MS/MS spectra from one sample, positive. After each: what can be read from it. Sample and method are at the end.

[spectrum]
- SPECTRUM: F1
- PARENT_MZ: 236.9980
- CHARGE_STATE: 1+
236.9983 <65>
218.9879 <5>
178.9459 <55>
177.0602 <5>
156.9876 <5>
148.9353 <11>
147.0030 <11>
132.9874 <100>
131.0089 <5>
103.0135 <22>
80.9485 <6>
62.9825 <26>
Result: Unassigned. It comes off at 0.3 min.

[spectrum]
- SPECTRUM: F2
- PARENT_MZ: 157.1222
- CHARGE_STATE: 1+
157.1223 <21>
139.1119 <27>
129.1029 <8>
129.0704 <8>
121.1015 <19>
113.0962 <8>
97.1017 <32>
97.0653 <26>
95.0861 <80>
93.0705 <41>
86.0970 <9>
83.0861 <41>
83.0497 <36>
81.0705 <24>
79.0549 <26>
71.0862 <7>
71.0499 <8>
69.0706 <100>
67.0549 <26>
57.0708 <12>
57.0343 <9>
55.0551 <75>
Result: Ion C9H17O2+, likely [M+H]+ of C9H16O2; structure open. It comes off at 0.0 min.
Possible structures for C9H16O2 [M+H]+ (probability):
- Hept-trans-2-en-1-yl acetate, CCCCC=CCOC(C)=O: 0.07
- hex-2-en-1-yl propanoate, CCCC=CCOC(=O)CC: 0.06
- Delta-nonalactone, CCCCC1CCCC(=O)O1: 0.04
- Allyl hexanoate, C=CCOC(=O)CCCCC: 0.03
- not listed: 0.80
Peaks:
- 55.0551 = C4H7+
- 57.0343 = C3H5O+
- 57.0708 = C4H9+
- 67.0549 = C5H7+ (loss of C4H10O2)
- 69.0706 = C5H9+ (loss of C4H8O2)
- 71.0499 = C4H7O+ (loss of C5H10O)
- 71.0862 = C5H11+ (loss of C4H6O2)
- 79.0549 = C6H7+ (loss of C3H10O2)
- 81.0705 = C6H9+ (loss of C3H8O2)
- 83.0497 = C5H7O+ (loss of C4H10O)
- 83.0861 = C6H11+ (loss of C3H6O2)
- 93.0705 = C7H9+ (loss of C2H8O2)
- 95.0861 = C7H11+ (loss of C2H6O2)
- 97.0653 = C6H9O+ (loss of C3H8O)
- 97.1017 = C7H13+ (loss of C2H4O2)
- 113.0962 = C7H13O+ (loss of C2H4O)
- 121.1015 = C9H13+ (loss of 2 H2O)
- 139.1119 = C9H15O+ (loss of H2O)
- 157.1223 = precursor

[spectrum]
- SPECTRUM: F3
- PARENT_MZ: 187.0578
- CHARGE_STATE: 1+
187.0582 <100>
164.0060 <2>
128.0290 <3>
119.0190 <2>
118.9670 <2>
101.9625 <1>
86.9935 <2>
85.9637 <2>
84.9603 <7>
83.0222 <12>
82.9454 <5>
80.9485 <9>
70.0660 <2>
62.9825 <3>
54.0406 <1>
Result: No annotation. It comes off at 0.3 min.

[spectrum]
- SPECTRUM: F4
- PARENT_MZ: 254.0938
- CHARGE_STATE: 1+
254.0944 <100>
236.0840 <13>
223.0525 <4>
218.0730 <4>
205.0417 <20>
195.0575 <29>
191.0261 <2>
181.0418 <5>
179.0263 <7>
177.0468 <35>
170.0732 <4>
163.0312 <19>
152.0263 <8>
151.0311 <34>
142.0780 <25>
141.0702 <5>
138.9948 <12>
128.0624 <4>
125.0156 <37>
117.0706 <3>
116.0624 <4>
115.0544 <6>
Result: Ion C13H17ClNO2+, likely [M+H]+ of C13H16ClNO2; structure open. Class: Benzene and substituted derivatives. It comes off at 0.6 min.
Possible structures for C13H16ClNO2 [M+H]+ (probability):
- Cyclohexanone, 2-(2-chlorophenyl)-6-hydroxy-2-(methylamino), CNC1(c2ccccc2Cl)CCCC(O)C1=O: 0.35
- 4-Hydroxyketamine, CNC1(c2ccccc2Cl)CC(O)CCC1=O: 0.12
- CNC1(c2ccccc2Cl)CCC(O)CC1=O: 0.11
- not listed: 0.42
Peaks:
- 115.0544 = C9H7+
- 116.0624 = C9H8+•
- 117.0706 = C9H9+
- 125.0156 = C7H6Cl+
- 128.0624 = C10H8+•
- 138.9948 = C7H4ClO+
- 141.0702 = C11H9+
- 142.0780 = C11H10+•
- 151.0311 = C9H8Cl+
- 152.0263 = C8H7ClN+
- 163.0312 = C10H8Cl+ (loss of C3H9NO2)
- 170.0732 = C9H13ClN+ (loss of C4H4O2)
- 177.0468 = C11H10Cl+ (loss of C2H7NO2)
- 179.0263 = C10H8ClO+ (loss of C3H9NO)
- 181.0418 = C10H10ClO+ (loss of C3H7NO)
- 191.0261 = C11H8ClO+ (loss of C2H9NO)
- 195.0575 = C11H12ClO+ (loss of C2H5NO)
- 205.0417 = C12H10ClO+ (loss of CH7NO)
- 223.0525 = C12H12ClO2+ (loss of CH5N)
- 236.0840 = C13H15ClNO+ (loss of H2O)
- 254.0944 = precursor

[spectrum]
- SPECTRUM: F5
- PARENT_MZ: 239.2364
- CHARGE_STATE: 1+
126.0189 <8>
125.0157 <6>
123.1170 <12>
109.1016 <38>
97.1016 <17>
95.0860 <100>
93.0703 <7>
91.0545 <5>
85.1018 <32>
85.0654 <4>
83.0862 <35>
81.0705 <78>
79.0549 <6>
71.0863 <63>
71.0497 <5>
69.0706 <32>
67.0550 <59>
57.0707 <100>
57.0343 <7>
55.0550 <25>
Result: The ion is C16H31O+. Class: Fatty Acyls. It comes off at 0.0 min.
Peaks:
- 55.0550 = C4H7+
- 57.0343 = C3H5O+
- 57.0707 = C4H9+
- 67.0550 = C5H7+
- 69.0706 = C5H9+
- 71.0497 = C4H7O+
- 71.0863 = C5H11+
- 79.0549 = C6H7+
- 81.0705 = C6H9+
- 83.0862 = C6H11+
- 85.0654 = C5H9O+
- 85.1018 = C6H13+
- 93.0703 = C7H9+
- 95.0860 = C7H11+
- 97.1016 = C7H13+
- 109.1016 = C8H13+
- 123.1170 = C9H15+

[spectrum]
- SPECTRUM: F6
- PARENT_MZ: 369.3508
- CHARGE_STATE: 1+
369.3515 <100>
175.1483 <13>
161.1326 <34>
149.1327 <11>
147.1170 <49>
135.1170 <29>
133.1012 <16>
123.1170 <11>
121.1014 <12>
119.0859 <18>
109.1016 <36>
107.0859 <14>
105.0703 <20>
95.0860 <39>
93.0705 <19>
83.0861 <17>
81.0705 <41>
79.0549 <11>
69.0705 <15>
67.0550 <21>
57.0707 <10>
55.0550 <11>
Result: The ion is C27H45+. It comes off at 0.2 min.
Peaks:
- 55.0550 = C4H7+
- 57.0707 = C4H9+
- 67.0550 = C5H7+
- 69.0705 = C5H9+
- 79.0549 = C6H7+
- 81.0705 = C6H9+
- 83.0861 = C6H11+
- 93.0705 = C7H9+
- 95.0860 = C7H11+
- 105.0703 = C8H9+
- 107.0859 = C8H11+
- 109.1016 = C8H13+
- 119.0859 = C9H11+
- 121.1014 = C9H13+
- 123.1170 = C9H15+
- 133.1012 = C10H13+
- 135.1170 = C10H15+
- 147.1170 = C11H15+
- 149.1327 = C11H17+
- 161.1326 = C12H17+
- 175.1483 = C13H19+
- 369.3515 = precursor

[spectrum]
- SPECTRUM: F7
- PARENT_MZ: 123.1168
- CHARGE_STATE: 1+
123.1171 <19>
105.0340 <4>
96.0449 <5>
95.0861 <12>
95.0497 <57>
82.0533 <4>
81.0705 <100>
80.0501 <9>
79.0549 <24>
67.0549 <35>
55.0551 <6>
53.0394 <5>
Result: The ion is C9H15+. It comes off at 0.0 min.
Peaks:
- 53.0394 = C4H5+ (loss of C5H10)
- 55.0551 = C4H7+ (loss of C5H8)
- 67.0549 = C5H7+ (loss of C4H8)
- 79.0549 = C6H7+ (loss of C3H8)
- 81.0705 = C6H9+ (loss of C3H6)
- 95.0861 = C7H11+ (loss of C2H4)
- 123.1171 = precursor

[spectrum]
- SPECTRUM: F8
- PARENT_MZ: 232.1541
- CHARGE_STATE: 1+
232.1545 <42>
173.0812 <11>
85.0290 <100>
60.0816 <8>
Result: C11H22NO4, seen as [M]+: CAR 4:0. It comes off at 0.6 min.
Peaks:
- 60.0816 = C3H10N+
- 85.0290 = C4H5O2+
- 173.0812 = C8H13O4+ (loss of C3H9N)
- 232.1545 = precursor

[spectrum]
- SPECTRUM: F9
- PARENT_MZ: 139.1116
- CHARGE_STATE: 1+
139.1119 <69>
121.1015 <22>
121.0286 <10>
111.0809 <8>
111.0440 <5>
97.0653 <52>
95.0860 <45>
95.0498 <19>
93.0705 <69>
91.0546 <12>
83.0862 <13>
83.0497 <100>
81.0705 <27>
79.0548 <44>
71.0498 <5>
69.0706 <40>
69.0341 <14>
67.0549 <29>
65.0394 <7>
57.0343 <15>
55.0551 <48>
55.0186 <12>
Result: The ion is C9H15O+. It comes off at 0.0 min.
Peaks:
- 55.0186 = C3H3O+ (loss of C6H12)
- 55.0551 = C4H7+ (loss of C5H8O)
- 57.0343 = C3H5O+ (loss of C6H10)
- 65.0394 = C5H5+ (loss of C4H10O)
- 67.0549 = C5H7+ (loss of C4H8O)
- 69.0341 = C4H5O+ (loss of C5H10)
- 69.0706 = C5H9+ (loss of C4H6O)
- 71.0498 = C4H7O+ (loss of C5H8)
- 79.0548 = C6H7+ (loss of C3H8O)
- 81.0705 = C6H9+ (loss of C3H6O)
- 83.0497 = C5H7O+ (loss of C4H8)
- 83.0862 = C6H11+ (loss of C3H4O)
- 91.0546 = C7H7+ (loss of C2H8O)
- 93.0705 = C7H9+ (loss of C2H6O)
- 95.0498 = C6H7O+ (loss of C3H8)
- 95.0860 = C7H11+ (loss of C2H4O)
- 97.0653 = C6H9O+ (loss of C3H6)
- 111.0809 = C7H11O+ (loss of C2H4)
- 121.1015 = C9H13+ (loss of H2O)
- 139.1119 = precursor

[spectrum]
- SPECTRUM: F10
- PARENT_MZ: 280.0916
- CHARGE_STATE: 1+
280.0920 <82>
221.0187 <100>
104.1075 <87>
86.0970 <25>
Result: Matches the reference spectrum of Glycero-3-phosphocholine. Formula C8H20NO6P, ion [M+Na]+, structure C[N+](C)(C)CCOP(=O)([O-])OCC(O)CO. It comes off at 0.2 min.
Peaks:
- 86.0970 = C5H12N+
- 104.1075 = C5H14NO+ choline
- 221.0187 = C5H11NaO6P+ from *CCOP(=O)([O-])OCC(O)CO
- 280.0920 = precursor

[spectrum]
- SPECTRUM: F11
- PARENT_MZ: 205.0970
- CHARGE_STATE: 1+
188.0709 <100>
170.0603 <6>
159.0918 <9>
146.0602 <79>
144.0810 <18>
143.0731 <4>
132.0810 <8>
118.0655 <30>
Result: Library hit: Tryptophan; C11H12N2O2; [M+H]+; NC(Cc1c[nH]c2ccccc12)C(=O)O. The spectrum does not separate it from O=C(O)CNCc1c[nH]c2ccccc12. It comes off at 0.7 min.
Peaks:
- 118.0655 = C8H8N+ (loss of C3H5NO2)
- 132.0810 = C9H10N+ (loss of C2H3NO2)
- 144.0810 = C10H10N+ (loss of CH3NO2)
- 146.0602 = C9H8NO+ (loss of C2H5NO)
- 159.0918 = C10H11N2+ (loss of CH2O2)
- 170.0603 = C11H8NO+ (loss of H2O + NH3)
- 188.0709 = C11H10NO2+ (loss of NH3)

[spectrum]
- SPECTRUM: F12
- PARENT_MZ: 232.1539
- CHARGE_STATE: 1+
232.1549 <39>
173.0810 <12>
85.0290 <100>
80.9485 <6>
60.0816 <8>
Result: acylcarnitine; CAR 4:0; C11H21NO4; [M+H]+. It comes off at 0.4 min.
Peaks:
- 60.0816 = C3H10N+
- 85.0290 = C4H5O2+
- 173.0810 = C8H13O4+ (loss of C3H9N)
- 232.1549 = precursor

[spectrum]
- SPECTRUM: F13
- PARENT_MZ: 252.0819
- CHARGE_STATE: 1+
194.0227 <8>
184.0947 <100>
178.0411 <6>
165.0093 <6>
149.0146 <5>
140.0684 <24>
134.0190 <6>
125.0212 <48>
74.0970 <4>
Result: No annotation. It comes off at 0.3 min.

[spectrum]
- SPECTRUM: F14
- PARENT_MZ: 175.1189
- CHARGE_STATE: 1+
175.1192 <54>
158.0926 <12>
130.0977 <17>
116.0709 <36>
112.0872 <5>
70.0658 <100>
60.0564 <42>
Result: Level 2: Arginine | C6H14N4O2 | [M+H]+ | N=C(N)NCCCC(N)C(=O)O. It comes off at 0.3 min.
Peaks:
- 70.0658 = C4H8N+
- 112.0872 = C5H10N3+ (loss of CH5NO2)
- 116.0709 = C5H10NO2+ from *CCCC(N)C(=O)O
- 130.0977 = C5H12N3O+ (loss of CH3NO)
- 158.0926 = C6H12N3O2+ (loss of NH3)
- 175.1192 = precursor

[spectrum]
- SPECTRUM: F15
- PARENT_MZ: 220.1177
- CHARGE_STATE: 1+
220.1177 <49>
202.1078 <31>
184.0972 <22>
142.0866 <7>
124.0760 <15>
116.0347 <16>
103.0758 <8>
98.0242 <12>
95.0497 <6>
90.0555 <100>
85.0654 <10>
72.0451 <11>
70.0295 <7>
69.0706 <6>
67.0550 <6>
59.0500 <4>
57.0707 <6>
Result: C9H17NO5, seen as [M+H]+. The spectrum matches pantothenic acid, CC(C)(CO)C(O)C(=O)NCCC(=O)O (MSI level 2). It comes off at 0.6 min.
Peaks:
- 57.0707 = C4H9+
- 59.0500 = C3H7O+
- 67.0550 = C5H7+
- 69.0706 = C5H9+
- 70.0295 = C3H4NO+
- 72.0451 = C3H6NO+
- 85.0654 = C5H9O+
- 90.0555 = C3H8NO2+
- 95.0497 = C6H7O+
- 98.0242 = C4H4NO2+
- 103.0758 = C5H11O2+ from *C(O)C(C)(C)CO
- 116.0347 = C4H6NO3+ from *C(=O)NCCC(=O)O
- 124.0760 = C7H10NO+ (loss of C2H8O4)
- 142.0866 = C7H12NO2+ (loss of C2H6O3)
- 184.0972 = C9H14NO3+ (loss of 2 H2O)
- 202.1078 = C9H16NO4+ (loss of H2O)
- 220.1177 = precursor

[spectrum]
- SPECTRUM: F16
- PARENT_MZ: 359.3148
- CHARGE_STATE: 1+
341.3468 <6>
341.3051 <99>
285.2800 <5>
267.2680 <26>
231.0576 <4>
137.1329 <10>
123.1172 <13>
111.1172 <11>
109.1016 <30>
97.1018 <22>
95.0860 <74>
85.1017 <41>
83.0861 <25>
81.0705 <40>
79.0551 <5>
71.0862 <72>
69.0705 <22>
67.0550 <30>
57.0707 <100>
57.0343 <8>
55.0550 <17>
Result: Lipid MG 18:0 (C21H42O4, [M+H]+), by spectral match. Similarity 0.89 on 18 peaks. It comes off at 0.0 min.
Peaks:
- 55.0550 = C4H7+
- 57.0343 = C3H5O+
- 57.0707 = C4H9+
- 67.0550 = C5H7+
- 69.0705 = C5H9+
- 71.0862 = C5H11+
- 81.0705 = C6H9+
- 83.0861 = C6H11+
- 85.1017 = C6H13+
- 95.0860 = C7H11+
- 97.1018 = C7H13+
- 109.1016 = C8H13+
- 111.1172 = C8H15+
- 123.1172 = C9H15+
- 137.1329 = C10H17+
- 285.2800 = C18H37O2+ (loss of C3H6O2)
- 341.3051 = C21H41O3+ (loss of H2O)

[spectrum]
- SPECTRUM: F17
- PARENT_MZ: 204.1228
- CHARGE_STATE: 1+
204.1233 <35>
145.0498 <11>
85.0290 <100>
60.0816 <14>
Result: The ion is C9H18NO4+. It comes off at 0.4 min.
Peaks:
- 60.0816 = C3H10N+
- 85.0290 = C4H5O2+
- 145.0498 = C6H9O4+ (loss of C3H9N)
- 204.1233 = precursor

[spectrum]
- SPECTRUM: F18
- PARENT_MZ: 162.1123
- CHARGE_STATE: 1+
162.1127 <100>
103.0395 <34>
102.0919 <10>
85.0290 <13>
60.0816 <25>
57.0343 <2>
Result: The ion is C7H16NO3+. It comes off at 0.4 min.
Peaks:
- 57.0343 = C3H5O+
- 60.0816 = C3H10N+
- 85.0290 = C4H5O2+ (loss of C3H11NO)
- 102.0919 = C5H12NO+ (loss of C2H4O2)
- 103.0395 = C4H7O3+ (loss of C3H9N)
- 162.1127 = precursor

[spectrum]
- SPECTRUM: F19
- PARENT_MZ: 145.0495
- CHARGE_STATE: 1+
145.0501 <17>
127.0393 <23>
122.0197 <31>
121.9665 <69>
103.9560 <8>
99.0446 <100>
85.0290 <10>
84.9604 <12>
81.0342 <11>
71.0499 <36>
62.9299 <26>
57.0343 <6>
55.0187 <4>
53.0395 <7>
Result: The ion is C6H9O4+. It comes off at 0.6 min.
Peaks:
- 53.0395 = C4H5+ (loss of C2H4O4)
- 55.0187 = C3H3O+ (loss of C3H6O3)
- 57.0343 = C3H5O+ (loss of C3H4O3)
- 71.0499 = C4H7O+ (loss of C2H2O3)
- 81.0342 = C5H5O+ (loss of CH2O2 + H2O)
- 85.0290 = C4H5O2+ (loss of C2H4O2)
- 99.0446 = C5H7O2+ (loss of CH2O2)
- 127.0393 = C6H7O3+ (loss of H2O)
- 145.0501 = precursor

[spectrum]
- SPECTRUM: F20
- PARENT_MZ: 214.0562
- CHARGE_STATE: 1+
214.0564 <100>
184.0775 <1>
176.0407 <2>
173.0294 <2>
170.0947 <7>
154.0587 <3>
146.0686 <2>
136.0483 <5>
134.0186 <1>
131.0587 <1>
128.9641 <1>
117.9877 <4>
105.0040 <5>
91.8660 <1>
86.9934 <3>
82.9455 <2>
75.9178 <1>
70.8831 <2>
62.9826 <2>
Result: Unassigned. It comes off at 0.3 min.

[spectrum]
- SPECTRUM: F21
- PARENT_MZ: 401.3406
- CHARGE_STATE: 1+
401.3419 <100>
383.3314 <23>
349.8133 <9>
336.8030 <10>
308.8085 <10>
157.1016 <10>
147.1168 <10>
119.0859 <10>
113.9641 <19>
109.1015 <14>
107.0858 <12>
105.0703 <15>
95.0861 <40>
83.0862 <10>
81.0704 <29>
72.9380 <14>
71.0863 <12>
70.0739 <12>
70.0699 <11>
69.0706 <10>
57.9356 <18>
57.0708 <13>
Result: The ion is C27H45O2+. It comes off at 0.2 min.
Peaks:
- 57.0708 = C4H9+
- 69.0706 = C5H9+
- 71.0863 = C5H11+
- 81.0704 = C6H9+
- 83.0862 = C6H11+
- 95.0861 = C7H11+
- 105.0703 = C8H9+
- 107.0858 = C8H11+
- 109.1015 = C8H13+
- 119.0859 = C9H11+
- 147.1168 = C11H15+
- 157.1016 = C12H13+
- 383.3314 = C27H43O+ (loss of H2O)
- 401.3419 = precursor

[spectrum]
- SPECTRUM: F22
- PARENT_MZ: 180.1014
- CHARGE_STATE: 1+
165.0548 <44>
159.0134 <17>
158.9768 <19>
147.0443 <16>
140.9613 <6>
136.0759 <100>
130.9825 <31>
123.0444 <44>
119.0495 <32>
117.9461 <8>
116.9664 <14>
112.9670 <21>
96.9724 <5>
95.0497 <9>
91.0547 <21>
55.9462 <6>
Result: The ion is C10H14NO2+. It comes off at 0.6 min.
Peaks:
- 91.0547 = C7H7+ (loss of C3H7NO2)
- 95.0497 = C6H7O+ (loss of C4H7NO)
- 119.0495 = C8H7O+ (loss of C2H7NO)
- 123.0444 = C7H7O2+ (loss of C3H7N)
- 136.0759 = C8H10NO+ (loss of C2H4O)

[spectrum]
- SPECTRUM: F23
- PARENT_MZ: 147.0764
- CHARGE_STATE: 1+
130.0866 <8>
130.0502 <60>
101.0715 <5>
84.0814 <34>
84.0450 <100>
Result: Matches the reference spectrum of Glutamine. Formula C5H10N2O3, ion [M+H]+, structure N=C(O)CCC(N)C(=O)O. It comes off at 0.4 min.
Peaks:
- 84.0450 = C4H6NO+ (loss of CH5NO2)
- 101.0715 = C4H9N2O+ (loss of CH2O2)
- 130.0502 = C5H8NO3+ (loss of NH3)

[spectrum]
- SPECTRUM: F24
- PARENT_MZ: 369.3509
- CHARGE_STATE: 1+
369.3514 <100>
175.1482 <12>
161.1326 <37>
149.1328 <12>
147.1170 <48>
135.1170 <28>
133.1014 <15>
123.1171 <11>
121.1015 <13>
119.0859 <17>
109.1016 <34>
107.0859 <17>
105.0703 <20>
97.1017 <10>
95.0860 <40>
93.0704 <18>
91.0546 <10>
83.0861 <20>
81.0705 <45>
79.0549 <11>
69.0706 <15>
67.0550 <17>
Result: The ion is C27H45+. It comes off at 0.4 min.
Peaks:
- 67.0550 = C5H7+
- 69.0706 = C5H9+
- 79.0549 = C6H7+
- 81.0705 = C6H9+
- 83.0861 = C6H11+
- 91.0546 = C7H7+
- 93.0704 = C7H9+
- 95.0860 = C7H11+
- 97.1017 = C7H13+
- 105.0703 = C8H9+
- 107.0859 = C8H11+
- 109.1016 = C8H13+
- 119.0859 = C9H11+
- 121.1015 = C9H13+
- 123.1171 = C9H15+
- 133.1014 = C10H13+
- 135.1170 = C10H15+
- 147.1170 = C11H15+
- 149.1328 = C11H17+
- 161.1326 = C12H17+
- 175.1482 = C13H19+
- 369.3514 = precursor

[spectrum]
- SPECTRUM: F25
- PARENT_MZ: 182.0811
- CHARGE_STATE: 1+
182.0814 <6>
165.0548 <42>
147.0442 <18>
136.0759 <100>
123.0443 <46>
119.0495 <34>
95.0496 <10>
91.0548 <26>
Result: The ion is C9H12NO3+. It comes off at 0.4 min.
Peaks:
- 91.0548 = C7H7+ (loss of C2H5NO3)
- 95.0496 = C6H7O+ (loss of C3H5NO2)
- 119.0495 = C8H7O+ (loss of CH5NO2)
- 123.0443 = C7H7O2+ (loss of C2H5NO)
- 136.0759 = C8H10NO+ (loss of CH2O2)
- 147.0442 = C9H7O2+ (loss of H2O + NH3)
- 165.0548 = C9H9O3+ (loss of NH3)
- 182.0814 = precursor

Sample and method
Species: Mus musculus
Instrument: Q Exactive Plus
Health: influenza
Method: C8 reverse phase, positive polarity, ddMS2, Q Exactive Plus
Material: plasma
Extract: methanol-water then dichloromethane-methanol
Treatment: influenza A virus infection
Latitude and longitude as deposited: 35.19 N, 97.44 W
Title: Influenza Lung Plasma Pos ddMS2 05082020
